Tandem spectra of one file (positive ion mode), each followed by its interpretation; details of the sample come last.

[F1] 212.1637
strong (>30%): 149.132 [C11H17+] 166.158 [C11H20N+] 212.164 [C12H22NO2+ precursor]
medium (5-30%): 83.085 [C6H11+] 159.116 [C12H15+] 167.142 [C11H19O+] 184.169 [C11H22NO+] 194.153 [C12H20NO+]
weak (<5%): 67.054 [C5H7+] 69.069 [C5H9+] 81.069 [C6H9+] 86.060 93.069 [C7H9+] 95.085 [C7H11+] 97.064 [C6H9O+] 97.101 100.075 [C5H10NO+] 107.085 [C8H11+] 109.101 [C8H13+] 110.096 111.080 [C7H11O+] 114.091 [C6H12NO+] 121.101 [C9H13+] 123.116 124.111 125.096 125.132 [C9H17+] 128.106 [C7H14NO+] 133.100 135.116 [C10H15+] 176.143 177.127 [C12H17O+] 195.137 [C12H19O2+]
Annotation: The ion is C12H22NO2+. RT = 7.2 min

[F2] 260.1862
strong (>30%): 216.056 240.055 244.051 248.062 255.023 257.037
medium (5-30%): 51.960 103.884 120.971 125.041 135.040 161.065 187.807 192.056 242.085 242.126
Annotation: Not annotated. RT = 7.6 min

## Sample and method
Source given for the study: environmental samples
Instrument: LTQ Orbitrap Elite
Sample metadata: material: sea spray aerosol on filter
Title: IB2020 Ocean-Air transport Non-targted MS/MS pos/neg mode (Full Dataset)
